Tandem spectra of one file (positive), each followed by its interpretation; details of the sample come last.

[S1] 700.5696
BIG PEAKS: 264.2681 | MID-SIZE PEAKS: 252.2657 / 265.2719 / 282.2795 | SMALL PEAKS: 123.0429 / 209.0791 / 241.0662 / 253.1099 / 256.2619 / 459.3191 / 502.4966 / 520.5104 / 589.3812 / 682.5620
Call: Fragments are those of a hexosylceramide. Mass fits HexCer 18:1;O2/16:0, C40H77NO8, as [M+H]+. Observed at 10.8 min.

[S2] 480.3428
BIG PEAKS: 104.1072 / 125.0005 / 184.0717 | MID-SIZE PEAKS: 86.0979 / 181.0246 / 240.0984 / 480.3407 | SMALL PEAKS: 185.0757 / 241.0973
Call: The ion is C24H51NO6P+. Estimated probability 1.00. Observed at 6.9 min.

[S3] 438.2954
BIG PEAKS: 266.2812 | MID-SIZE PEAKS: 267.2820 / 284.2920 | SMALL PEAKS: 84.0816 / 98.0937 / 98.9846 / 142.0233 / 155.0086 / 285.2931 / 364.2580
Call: C21H45NO6P+; most likely C21H44NO6P as [M+H]+. No structure assigned. Likely class: Glycerophospholipids. Estimated probability 0.97. Observed at 6.8 min.

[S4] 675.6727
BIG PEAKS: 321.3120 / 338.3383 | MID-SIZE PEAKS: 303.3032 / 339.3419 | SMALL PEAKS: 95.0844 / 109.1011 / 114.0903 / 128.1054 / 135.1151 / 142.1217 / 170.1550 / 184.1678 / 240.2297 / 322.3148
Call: The ion is C44H87N2O2+. Likely class: Fatty Acyls. Estimated probability 1.00. Observed at 9.8 min.

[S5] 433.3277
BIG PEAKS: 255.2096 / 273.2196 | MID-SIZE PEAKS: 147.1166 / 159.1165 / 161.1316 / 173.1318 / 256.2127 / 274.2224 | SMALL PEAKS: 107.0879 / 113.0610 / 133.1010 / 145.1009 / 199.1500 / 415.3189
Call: The ion is C27H45O4+. Estimated probability 1.00. Observed at 7.3 min.

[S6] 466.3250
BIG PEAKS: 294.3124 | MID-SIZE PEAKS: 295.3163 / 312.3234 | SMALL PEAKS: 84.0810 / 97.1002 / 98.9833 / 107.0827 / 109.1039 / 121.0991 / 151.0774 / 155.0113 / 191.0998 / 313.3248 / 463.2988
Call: C23H49NO6P+; most likely C23H48NO6P as [M+H]+. No structure assigned. Likely class: Glycerophospholipids. Estimated probability 0.93. Observed at 7.5 min.
Candidates for C23H48NO6P [M+H]+, with the chance of each: CCCCCCCCC=CCCCCCCCCNCCOP(=O)(O)OCC(O)CO (in silico) 0.09 | not listed 0.91

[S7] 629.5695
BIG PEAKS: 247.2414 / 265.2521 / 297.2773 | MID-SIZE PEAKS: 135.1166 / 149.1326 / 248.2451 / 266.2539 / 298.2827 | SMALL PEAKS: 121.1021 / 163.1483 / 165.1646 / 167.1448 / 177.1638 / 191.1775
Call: The ion is C38H77O6+. Likely class: Fatty Acyls. Estimated probability 0.99. Observed at 8.6 min.

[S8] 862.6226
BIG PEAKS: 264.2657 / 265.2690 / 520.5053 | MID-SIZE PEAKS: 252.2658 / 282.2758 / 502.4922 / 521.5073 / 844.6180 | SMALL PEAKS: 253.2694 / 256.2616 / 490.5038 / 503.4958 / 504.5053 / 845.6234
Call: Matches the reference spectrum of Hex2Cer 18:1;O2/16:0: C46H87NO13, ion [M+H]+. Compound class: dihexosylceramide. Observed at 10.3 min.

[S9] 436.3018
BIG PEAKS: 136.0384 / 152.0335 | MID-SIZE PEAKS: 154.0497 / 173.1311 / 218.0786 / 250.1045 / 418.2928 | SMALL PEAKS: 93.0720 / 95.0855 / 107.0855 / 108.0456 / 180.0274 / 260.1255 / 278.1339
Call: C25H42NO5+; most likely C25H41NO5 as [M+H]+. No structure assigned. Likely class: Benzene and substituted derivatives. Estimated probability 0.96. Observed at 7.4 min.
Candidates for C25H41NO5 [M+H]+, with the chance of each: CCCCCCC(O)CCCCCCCCCCC(=O)Nc1ccc(O)c(C(=O)O)c1 (in silico) 0.21 | not listed 0.79

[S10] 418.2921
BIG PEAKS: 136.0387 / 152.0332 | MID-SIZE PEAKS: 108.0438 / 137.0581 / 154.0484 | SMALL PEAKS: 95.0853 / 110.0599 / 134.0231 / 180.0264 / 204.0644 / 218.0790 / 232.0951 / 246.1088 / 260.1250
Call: The ion is C25H40NO4+. Estimated probability 1.00. Observed at 7.5 min.

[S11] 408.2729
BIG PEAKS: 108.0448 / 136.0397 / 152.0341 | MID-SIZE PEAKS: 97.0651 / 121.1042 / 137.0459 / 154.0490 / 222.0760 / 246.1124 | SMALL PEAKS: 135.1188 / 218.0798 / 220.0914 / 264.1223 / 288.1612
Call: The ion is C23H38NO5+. Estimated probability 0.95. Observed at 7.0 min.
Candidates for C23H37NO5 [M+H]+, with the chance of each: hexyl 2-amino-4-nonoxycarbonyloxybenzoate, CCCCCCCCCOC(=O)Oc1ccc(C(=O)OCCCCCC)c(N)c1 0.10 | 2-hydroxy-4-(pentadecoxycarbonylamino)benzoic acid, CCCCCCCCCCCCCCCOC(=O)Nc1ccc(C(=O)O)c(O)c1 0.04 | 2-hydroxy-6-(pentadecoxycarbonylamino)benzoic acid, CCCCCCCCCCCCCCCOC(=O)Nc1cccc(O)c1C(=O)O 0.03 | not listed 0.83

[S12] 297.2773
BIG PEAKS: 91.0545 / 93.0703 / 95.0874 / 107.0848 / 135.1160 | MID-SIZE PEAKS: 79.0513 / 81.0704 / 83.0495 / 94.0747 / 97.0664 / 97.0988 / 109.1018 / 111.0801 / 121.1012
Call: The ion is C19H37O2+. Estimated probability 1.00. May be an in-source fragment of S7. Observed at 8.5 min.

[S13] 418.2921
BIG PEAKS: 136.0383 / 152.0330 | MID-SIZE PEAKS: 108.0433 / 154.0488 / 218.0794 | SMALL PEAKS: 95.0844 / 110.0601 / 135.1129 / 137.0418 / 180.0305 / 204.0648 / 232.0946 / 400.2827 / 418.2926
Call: The ion is C25H40NO4+. Likely class: Benzene and substituted derivatives. Estimated probability 1.00. Observed at 8.8 min.

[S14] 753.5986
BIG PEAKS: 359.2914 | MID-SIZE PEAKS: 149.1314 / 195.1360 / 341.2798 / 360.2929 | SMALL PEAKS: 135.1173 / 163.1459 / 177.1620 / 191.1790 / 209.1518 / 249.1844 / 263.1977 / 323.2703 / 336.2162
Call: The ion is C48H81O6+. Likely class: Steroids and steroid derivatives. Estimated probability 1.00. Observed at 7.3 min.

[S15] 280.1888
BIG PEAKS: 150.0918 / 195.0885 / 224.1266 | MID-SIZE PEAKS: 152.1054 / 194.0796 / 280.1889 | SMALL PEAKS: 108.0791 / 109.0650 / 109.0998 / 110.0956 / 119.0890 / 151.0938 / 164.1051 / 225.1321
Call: C16H26NO3+; most likely C16H25NO3 as [M+H]+. No structure assigned. Estimated probability 0.92. Observed at 6.7 min.

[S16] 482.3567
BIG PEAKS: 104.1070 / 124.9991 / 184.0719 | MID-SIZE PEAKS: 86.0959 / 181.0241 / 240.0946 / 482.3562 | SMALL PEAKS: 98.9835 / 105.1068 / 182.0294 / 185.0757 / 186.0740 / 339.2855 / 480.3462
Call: [M+H]+ of C24H52NO6P. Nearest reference: LPC O-16:0; the fit is partial. Branching and the place of the chain on the backbone are not determined. Belongs to ether lysophosphatidylcholine. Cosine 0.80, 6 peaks. Observed at 6.9 min.

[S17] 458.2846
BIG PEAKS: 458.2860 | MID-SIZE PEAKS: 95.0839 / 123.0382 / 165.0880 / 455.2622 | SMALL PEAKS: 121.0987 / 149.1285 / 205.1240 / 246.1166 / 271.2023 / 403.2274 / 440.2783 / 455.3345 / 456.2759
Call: C25H41NNaO5+; most likely C25H41NO5 as [M+Na]+. No structure assigned. Likely class: Benzene and substituted derivatives. Another ion of the same compound would help confirm this. Estimated probability 0.93. Observed at 7.5 min.

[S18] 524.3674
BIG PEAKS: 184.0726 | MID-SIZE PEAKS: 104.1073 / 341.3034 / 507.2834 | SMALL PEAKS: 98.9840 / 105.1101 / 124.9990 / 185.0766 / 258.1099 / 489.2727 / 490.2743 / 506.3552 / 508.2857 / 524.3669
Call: Lipid: LPC 18:0 (C26H54NO7P, [M+H]+). Observed at 7.3 min.

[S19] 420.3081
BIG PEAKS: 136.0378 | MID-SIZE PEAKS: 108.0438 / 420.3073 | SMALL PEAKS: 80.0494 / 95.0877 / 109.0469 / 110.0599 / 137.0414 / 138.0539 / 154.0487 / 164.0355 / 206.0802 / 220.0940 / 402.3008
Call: The ion is C25H42NO4+. Likely class: Benzene and substituted derivatives. Estimated probability 1.00. Observed at 9.3 min.

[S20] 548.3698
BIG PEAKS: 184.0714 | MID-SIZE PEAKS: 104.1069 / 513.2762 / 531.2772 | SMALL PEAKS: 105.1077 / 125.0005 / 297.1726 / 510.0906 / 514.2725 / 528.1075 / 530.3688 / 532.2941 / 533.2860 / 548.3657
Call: lysophosphatidylcholine; LPC 20:2; C28H54NO7P; [M+H]+. Observed at 7.0 min.

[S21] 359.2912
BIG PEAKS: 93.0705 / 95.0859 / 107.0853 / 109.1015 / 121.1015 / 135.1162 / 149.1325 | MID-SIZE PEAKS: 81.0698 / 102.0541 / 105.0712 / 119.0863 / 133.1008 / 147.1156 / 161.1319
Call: The ion is C24H39O2+. Likely class: Steroids and steroid derivatives. Estimated probability 1.00. Observed at 7.3 min.

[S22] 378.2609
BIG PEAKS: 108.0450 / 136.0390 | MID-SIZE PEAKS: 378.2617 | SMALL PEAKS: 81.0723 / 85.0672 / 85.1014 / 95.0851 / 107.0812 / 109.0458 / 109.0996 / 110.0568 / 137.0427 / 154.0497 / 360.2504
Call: The ion is C22H36NO4+. Likely class: Benzene and substituted derivatives. Estimated probability 1.00. Observed at 8.2 min.

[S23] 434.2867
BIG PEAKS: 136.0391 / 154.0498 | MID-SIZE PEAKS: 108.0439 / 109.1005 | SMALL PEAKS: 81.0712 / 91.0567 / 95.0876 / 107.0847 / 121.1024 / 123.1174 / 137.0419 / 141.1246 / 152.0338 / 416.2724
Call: C25H40NO5+; most likely C25H39NO5 as [M+H]+. No structure assigned. Likely class: Benzene and substituted derivatives. Estimated probability 0.96. Observed at 7.7 min.

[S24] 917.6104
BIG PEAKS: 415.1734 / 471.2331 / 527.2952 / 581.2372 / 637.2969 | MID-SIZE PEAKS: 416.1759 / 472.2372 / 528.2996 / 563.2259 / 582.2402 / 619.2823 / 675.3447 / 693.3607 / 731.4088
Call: No annotation. Observed at 10.0 min.

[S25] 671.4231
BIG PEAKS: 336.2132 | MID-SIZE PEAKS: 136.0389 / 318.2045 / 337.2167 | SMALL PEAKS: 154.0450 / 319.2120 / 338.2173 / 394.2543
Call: The ion is C38H59N2O8+. Likely class: Benzene and substituted derivatives. Estimated probability 1.00. Observed at 7.3 min.

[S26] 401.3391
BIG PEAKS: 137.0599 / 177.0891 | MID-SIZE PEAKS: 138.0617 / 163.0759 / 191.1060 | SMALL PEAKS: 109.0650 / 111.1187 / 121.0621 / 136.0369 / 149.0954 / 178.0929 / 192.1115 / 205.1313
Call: The ion is C27H45O2+. Likely class: Prenol lipids. Estimated probability 0.99. Observed at 8.8 min.
Candidates for C27H44O2 [M+H]+, with the chance of each: CC(=CCCC1(C)CCc2cc(O)cc(C)c2O1)CCCC(C)CCCC(C)C 0.30 | not listed 0.70

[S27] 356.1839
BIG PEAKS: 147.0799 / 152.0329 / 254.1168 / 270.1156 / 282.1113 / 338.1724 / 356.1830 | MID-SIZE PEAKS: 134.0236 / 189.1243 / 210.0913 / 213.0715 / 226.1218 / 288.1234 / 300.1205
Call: The ion is C21H26NO4+. Estimated probability 1.00. Observed at 7.6 min.

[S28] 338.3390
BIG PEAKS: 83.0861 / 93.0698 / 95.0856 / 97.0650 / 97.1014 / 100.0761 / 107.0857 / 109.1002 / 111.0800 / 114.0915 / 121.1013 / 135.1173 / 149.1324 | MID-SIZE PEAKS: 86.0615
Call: C22H43NO, [M+H]+: FA 22:1 amide or an isomer (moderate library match). Compound class: fatty acid amide. Observed at 9.8 min.

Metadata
MS platform: maXis
Study design: Fecal sample LC-MS/MS data from patients with varying inflammatory bowel disease severity.
Run type: blank
Study: IBD Severity
Repository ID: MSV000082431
